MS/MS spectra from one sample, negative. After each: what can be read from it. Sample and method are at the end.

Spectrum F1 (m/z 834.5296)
vs (> 60 %): 327.2344 [C22H31O2-] | s (25–60 %): 774.5472	283.2670 | m (5–25 %): 464.3175 [C30H42NO3-]	419.2577 [C21H40O6P-]	283.2419	152.9955 [C3H6O5P-]	747.4960	437.2688 [C21H42O7P-]	229.1974 [C17H25-]
What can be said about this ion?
Ion formula C46H77NO10P-; adduct and structure open. Class: Glycerophospholipids. tR 586 s. Energy setting: 25.

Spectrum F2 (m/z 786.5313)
vs (> 60 %): 253.2181 [C16H29O2-]	283.2653 [C18H35O2-]	699.5004 [C39H72O8P- (C3H5NO2 lost)]	281.2496 [C18H33O2-]	152.9955 [C3H6O5P-] | s (25–60 %): 277.2181 [C18H29O2-]	419.2585 [C21H40O6P-]	726.5488	417.2427 [C21H38O6P-]	279.2338 [C18H31O2-]
What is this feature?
phosphatidylserine; PS 36:2; C42H78NO10P; [M-H]-. tR 595 s. Energy setting: 25.

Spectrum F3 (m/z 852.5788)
vs (> 60 %): 301.2184 [C20H29O2-]	792.5584 [C45H79NO8P- (C2H4O2 lost)] | s (25–60 %): 283.2655 [C18H35O2-]	329.2498 [C22H33O2-]	255.2337 [C16H31O2-]	303.2339 [C20H31O2-] | m (5–25 %): 257.2279 [C19H29-]	281.2492 [C18H33O2-]	508.3456	285.2596 [C21H33-]
Annotation?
phosphatidylcholine; PC 38:5; C46H82NO8P; [M+HCOO]-. tR 591 s. Energy setting: 25.

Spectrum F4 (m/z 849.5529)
vs (> 60 %): 849.5534 [C44H82O13P- (precursor)] | s (25–60 %): 241.0129 [C6H10O8P-] | m (5–25 %): 269.2509	281.2508	152.9953	301.9452	297.0393 [C9H14O9P-]	295.2654 [C19H35O2-]	405.2497 [C20H37O8-]	419.2607 [C28H35O3-]
Best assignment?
Level 3: PI 17:0_18:1 | C44H83O13P | [M-H]-. tR 587 s. Energy setting: 25.

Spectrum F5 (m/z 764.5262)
vs (> 60 %): 303.2339 [C20H31O2-] | s (25–60 %): 241.2179 [C15H29O2-]	281.2497 [C18H33O2-]	255.2339 [C16H31O2-] | m (5–25 %): 329.2499 [C22H33O2-]	704.5268	764.5275 [C43H75NO8P- (precursor)]	478.2957 [C23H45NO7P-]	259.2441 [C19H31-]	140.0113 [C2H7NO4P-]
Annotation?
[M-H]- of PE 38:5, C43H76NO8P (rule-based lipid annotation). tR 588 s. Energy setting: 25.

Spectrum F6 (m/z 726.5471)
vs (> 60 %): 253.2180 [C16H29O2-] | m (5–25 %): 726.5457 [C41H77NO7P- (precursor)]	490.3327 [C25H49NO6P-] | w (≤ 5 %): 281.2498 [C18H33O2-]	472.3254
What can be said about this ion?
Likely formula C41H78NO7P ([M-H]-, ion C41H77NO7P-). Class: Glycerophospholipids. tR 599 s. Energy setting: 25.

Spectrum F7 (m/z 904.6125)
vs (> 60 %): 281.2496 [C18H33O2-]	112.9849 | s (25–60 %): 844.5853	355.2666 | m (5–25 %): 580.3425 [C31H51NO7P-]	279.2334 [C18H31O2-]	311.2766	660.2441	253.2179 [C16H29O2-] | w (≤ 5 %): 329.2487 [C22H33O2-]
Identity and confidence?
Likely formula C50H86NO8P ([M+HCOO]-, ion C51H87NO10P-). tR 591 s. Energy setting: 25.

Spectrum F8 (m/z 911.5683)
vs (> 60 %): 911.5686 [C49H84O13P- (precursor)] | s (25–60 %): 241.0117 [C6H10O8P-]	283.2648 [C18H35O2-]	329.2505 [C22H33O2-] | m (5–25 %): 419.2590 [C21H40O6P-]	581.3106 [C27H50O11P-]	285.2599 [C21H33-]	152.9952	223.0011 [C6H8O7P-]	78.9581
Best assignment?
Head-group and chain ions give phosphatidylinositol: PI 18:0_22:5, C49H85O13P, [M-H]-. tR 594 s. Energy setting: 25.

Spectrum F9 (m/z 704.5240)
vs (> 60 %): 241.2179 [C15H29O2-] | s (25–60 %): 255.2337 [C16H31O2-] | m (5–25 %): 704.5272 [C38H75NO8P- (precursor)]	227.2021 [C14H27O2-] | w (≤ 5 %): 480.3134	269.2498	224.0705	168.0432
Annotation?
Likely formula C38H76NO8P ([M-H]-, ion C38H75NO8P-). Class: Glycerophospholipids. tR 596 s. Energy setting: 25.
Structure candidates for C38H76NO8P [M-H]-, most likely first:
  PE-NMe2(16:0/15:0), CCCCCCCCCCCCCCCC(=O)OCC(COP(=O)(O)OCCN(C)C)OC(=O)CCCCCCCCCCCCCC (13%)
  something else (87%)

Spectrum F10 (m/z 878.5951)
vs (> 60 %): 355.2657 [C24H35O2-]	255.2337 [C16H31O2-] | s (25–60 %): 818.5735 [C47H81NO8P- (C2H4O2 lost)] | m (5–25 %): 311.2760 [C23H35-]	301.2178 [C20H29O2-]	480.3107 [C23H47NO7P-]	329.2500 [C22H33O2-]	309.2811 [C20H37O2-]	303.2342 [C20H31O2-] | w (≤ 5 %): 224.0700 [C7H15NO5P-]
Identity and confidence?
Lipid: PC 16:0_24:6 (C48H84NO8P, [M+HCOO]-). Chain lengths come from the fragments; sn-positions and double-bond positions are open. tR 590 s. Energy setting: 25.

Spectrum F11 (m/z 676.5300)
vs (> 60 %): 227.2020 [C14H27O2-] | m (5–25 %): 676.5311 [C37H75NO7P- (precursor)]	255.2337 [C16H31O2-]	466.3317 [C23H49NO6P-]	241.2179 [C15H29O2-]
Identity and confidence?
[M-H]- of PE O-32:0, C37H76NO7P. tR 595 s. Energy setting: 25.

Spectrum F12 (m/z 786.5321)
vs (> 60 %): 283.2653 [C18H35O2-]	699.5000 [C39H72O8P- (C3H5NO2 lost)]	152.9955 [C3H6O5P-]	419.2583 [C21H40O6P-] | s (25–60 %): 281.2497 [C18H33O2-]	279.2336 [C18H31O2-]	78.9582	417.2426 [C21H38O6P-]	437.2692 [C21H42O7P-] | m (5–25 %): 786.5326 [C42H77NO10P- (precursor)]
What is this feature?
Level 3: PS 36:2 | C42H78NO10P | [M-H]-. Sum composition; the individual chains are not resolved. tR 588 s. Energy setting: 25.

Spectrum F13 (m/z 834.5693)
vs (> 60 %): 327.2341 [C22H31O2-]	283.2707 | s (25–60 %): 774.5482 [C45H77NO7P- (C2H4O2 lost)]	419.2574 [C21H40O6P-]	152.9951 | m (5–25 %): 747.4993 [C43H72O8P- (C4H9NO lost)]	78.9582	304.2379	303.2347 [C20H31O2-]	281.2491 [C18H33O2-]
Best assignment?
Ion formula C47H81NO9P-; adduct and structure open. Class: Glycerophospholipids. tR 592 s. Energy setting: 25.

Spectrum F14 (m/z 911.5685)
vs (> 60 %): 911.5699 [C49H84O13P- (precursor)] | s (25–60 %): 283.2654 [C18H35O2-]	241.0124 [C6H10O8P-]	329.2497 [C22H33O2-] | m (5–25 %): 419.2575 [C21H40O6P-]	581.3127 [C27H50O11P-]	152.9957 [C3H6O5P-]	285.2603 [C21H33-]	223.0016 [C6H8O7P-]	297.0400
What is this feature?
phosphatidylinositol; PI 18:0_22:5; C49H85O13P; [M-H]-. Chain lengths come from the fragments; sn-positions and double-bond positions are open. tR 588 s. Energy setting: 25.

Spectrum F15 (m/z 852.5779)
vs (> 60 %): 329.2502 [C22H33O2-]	792.5581 [C45H79NO8P- (C2H4O2 lost)] | s (25–60 %): 255.2338 [C16H31O2-] | m (5–25 %): 301.2184 [C20H29O2-]	285.2607	303.2338 [C20H31O2-]	480.3138	283.2668	281.2493 [C18H33O2-] | w (≤ 5 %): 231.2121 [C17H27-]
What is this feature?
Lipid: PC 16:0_22:5 (C46H82NO8P, [M+HCOO]-). tR 599 s. Energy setting: 25.

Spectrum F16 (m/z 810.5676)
vs (> 60 %): 303.2340 [C20H31O2-] | s (25–60 %): 750.5473 [C43H77NO7P- (C2H4O2 lost)] | m (5–25 %): 464.3156 [C23H47NO6P-]	283.2661 [C18H35O2-]	723.4960	152.9954 [C3H6O5P-]	277.2180 [C18H29O2-]	419.2582 [C21H40O6P-] | w (≤ 5 %): 259.2437 [C19H31-]	437.2694
Identity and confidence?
Likely formula C44H80NO7P ([M+HCOO]-, ion C45H81NO9P-). Class: Glycerophospholipids. tR 592 s. Energy setting: 25.

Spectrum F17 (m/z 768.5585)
vs (> 60 %): 305.2497 [C20H33O2-]	281.2496 [C18H33O2-] | s (25–60 %): 279.2339 [C18H31O2-]	255.2338 [C16H31O2-]	768.5581 [C43H79NO8P- (precursor)] | m (5–25 %): 253.2181 [C16H29O2-]	168.0429 [C4H11NO4P-] | w (≤ 5 %): 480.3110 [C23H47NO7P-]	224.0694	307.2656
Annotation?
[M-H]- of PE 38:3, C43H80NO8P. tR 597 s. Energy setting: 25.

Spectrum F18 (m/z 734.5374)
vs (> 60 %): 227.2021 [C14H27O2-] | s (25–60 %): 674.5159 [C37H73NO7P- (C2H4O2 lost)] | m (5–25 %): 464.3167 [C23H47NO6P-] | w (≤ 5 %): 303.2347	255.2333
Which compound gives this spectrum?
Ion formula C39H77NO9P-; adduct and structure open. Class: Glycerophospholipids. tR 592 s. Energy setting: 25.

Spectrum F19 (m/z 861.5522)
vs (> 60 %): 861.5534 [C45H82O13P- (precursor)] | s (25–60 %): 279.2339 [C18H31O2-]	241.0124 [C6H10O8P-]	283.2662 | m (5–25 %): 419.2586 [C21H40O6P-]	581.3120 [C27H50O11P-]	152.9956 [C3H6O5P-]	223.0020 [C6H8O7P-]	78.9582	327.2344 [C22H31O2-]
What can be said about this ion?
Head-group and chain ions give phosphatidylinositol: PI 18:0_18:2, C45H83O13P, [M-H]-. tR 594 s. Energy setting: 25.

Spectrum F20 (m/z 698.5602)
vs (> 60 %): 536.5058 [C34H66NO3-]	101.0237	89.0238 [C3H5O3-] | s (25–60 %): 119.0343	698.5573 [C40H76NO8- (precursor)]	283.2656 [C18H35O2-]	152.9957	281.2493 [C18H33O2-] | m (5–25 %): 113.0240 [C5H5O3-]	419.2579
What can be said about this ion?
Likely formula C40H77NO8 ([M-H]-, ion C40H76NO8-). Class: Sphingolipids. tR 587 s. Energy setting: 25.

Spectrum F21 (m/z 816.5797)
vs (> 60 %): 756.5568 [C42H79NO8P- (C2H4O2 lost)]	279.2336 [C18H31O2-]	253.2188 [C16H29O2-]	267.2345 [C17H31O2-] | s (25–60 %): 281.2488 [C18H33O2-]	269.2488 [C17H33O2-]	295.2648 [C19H35O2-] | m (5–25 %): 241.2170 [C15H29O2-]	327.2316 [C15H36O5P-]	339.1931
Best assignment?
Level 3: PC 35:2 | C43H82NO8P | [M+HCOO]-. tR 594 s. Energy setting: 25.

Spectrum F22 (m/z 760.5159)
vs (> 60 %): 227.2020 [C14H27O2-]	673.4844 [C37H70O8P- (C3H5NO2 lost)]	283.2654 [C18H35O2-]	251.2024 [C16H27O2-]	152.9954 [C3H6O5P-]	255.2336 [C16H31O2-]	700.5316 | s (25–60 %): 253.2183 [C16H29O2-]	281.2495 [C18H33O2-]	391.2270 [C19H36O6P-]
Identity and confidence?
Lipid: PS 34:1 (C40H76NO10P, [M-H]-). tR 588 s. Energy setting: 25.

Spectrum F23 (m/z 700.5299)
vs (> 60 %): 253.2181 [C16H29O2-]	227.2020 [C14H27O2-] | s (25–60 %): 700.5307 [C39H75NO7P- (precursor)] | m (5–25 %): 281.2493 [C18H33O2-]	251.2026 [C16H27O2-]	464.3200	78.9582 | w (≤ 5 %): 490.3280	152.9952	283.2646 [C18H35O2-]
Which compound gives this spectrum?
Likely formula C39H76NO7P ([M-H]-, ion C39H75NO7P-). Class: Glycerophospholipids. tR 591 s. Energy setting: 25.

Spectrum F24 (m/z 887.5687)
vs (> 60 %): 887.5692 [C47H84O13P- (precursor)] | s (25–60 %): 241.0124 [C6H10O8P-]	305.2497 [C20H33O2-] | m (5–25 %): 283.2654 [C18H35O2-]	419.2585 [C21H40O6P-]	152.9955 [C3H6O5P-]	581.3124 [C27H50O11P-]	307.2655 [C20H35O2-]	281.2494 [C18H33O2-]	223.0014 [C6H8O7P-]
Best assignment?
Level 3: PI 18:0_20:3 | C47H85O13P | [M-H]-. Chain lengths come from the fragments; sn-positions and double-bond positions are open. tR 594 s. Energy setting: 25.

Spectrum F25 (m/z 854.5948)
vs (> 60 %): 305.2496 [C20H33O2-] | s (25–60 %): 281.2495 [C18H33O2-]	794.5728 [C45H81NO8P- (C2H4O2 lost)] | m (5–25 %): 279.2341 [C18H31O2-] | w (≤ 5 %): 506.3271 [C25H49NO7P-]	307.2646 [C20H35O2-]	168.0429
Identity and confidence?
Head-group and chain ions give phosphatidylcholine: PC 18:1_20:3, C46H84NO8P, [M+HCOO]-. Chain lengths come from the fragments; sn-positions and double-bond positions are open. tR 598 s. Energy setting: 25.

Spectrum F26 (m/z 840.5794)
vs (> 60 %): 291.2338 [C19H31O2-]	303.2344 [C20H31O2-]	780.5620 | s (25–60 %): 281.2504 [C18H33O2-]	269.2488 [C17H33O2-]	305.2505 | m (5–25 %): 317.2494 [C21H33O2-]	259.2434 [C19H31-]	168.0432 [C4H11NO4P-]	267.2346 [C17H31O2-]
Best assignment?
Ion formula probably C46H83NO10P-. tR 593 s. Energy setting: 25.

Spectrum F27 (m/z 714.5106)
vs (> 60 %): 253.2181 [C16H29O2-] | s (25–60 %): 281.2497 [C18H33O2-] | m (5–25 %): 714.5112 [C39H73NO8P- (precursor)] | w (≤ 5 %): 478.2972
What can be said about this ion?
Lipid: PE 16:1_18:1 (C39H74NO8P, [M-H]-). Chain lengths come from the fragments; sn-positions and double-bond positions are open. tR 586 s. Energy setting: 25.

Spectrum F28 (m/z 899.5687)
vs (> 60 %): 899.5690 [C48H84O13P- (precursor)] | s (25–60 %): 241.0119 [C6H10O8P-] | m (5–25 %): 297.2801 [C19H37O2-]	303.2340 [C20H31O2-]	295.2661 [C19H35O2-]	223.0020 [C6H8O7P-]	152.9948	317.2507	241.1979	118.8769
Annotation?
[M-H]- of PI 19:0_20:4, C48H85O13P (rule-based lipid annotation). tR 589 s. Energy setting: 25.

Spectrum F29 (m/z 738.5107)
vs (> 60 %): 303.2340 [C20H31O2-] | s (25–60 %): 255.2338 [C16H31O2-]	227.2021 [C14H27O2-]	228.2055	678.5388 | m (5–25 %): 738.5115 [C41H73NO8P- (precursor)]	229.2085	452.2801 [C21H43NO7P-]	259.2434 [C19H31-]	140.0115 [C2H7NO4P-]
What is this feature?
Likely formula C41H74NO8P ([M-H]-, ion C41H73NO8P-). Class: Glycerophospholipids. tR 596 s. Energy setting: 25.

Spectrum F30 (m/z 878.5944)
vs (> 60 %): 329.2497 [C22H33O2-]	281.2495 [C18H33O2-]	818.5749 [C47H81NO8P- (C2H4O2 lost)] | s (25–60 %): 355.2652 [C24H35O2-]	112.9850	303.2338 [C20H31O2-]	255.2335 [C16H31O2-] | m (5–25 %): 285.2600 [C21H33-]	301.2197	307.2654 [C20H35O2-]
What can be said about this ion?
Lipid: PC 18:1_22:5 (C48H84NO8P, [M+HCOO]-). Chain lengths come from the fragments; sn-positions and double-bond positions are open. tR 598 s. Energy setting: 25.

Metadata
Species: Homo sapiens
Mass spectrometer: ABI Sciex 6600 TripleTOF
Study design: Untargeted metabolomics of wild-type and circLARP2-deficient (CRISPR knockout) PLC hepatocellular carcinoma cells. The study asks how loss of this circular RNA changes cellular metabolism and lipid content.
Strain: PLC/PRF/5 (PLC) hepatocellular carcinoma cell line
Genotype: circLARP2 knockout
Material: Cultured cells
This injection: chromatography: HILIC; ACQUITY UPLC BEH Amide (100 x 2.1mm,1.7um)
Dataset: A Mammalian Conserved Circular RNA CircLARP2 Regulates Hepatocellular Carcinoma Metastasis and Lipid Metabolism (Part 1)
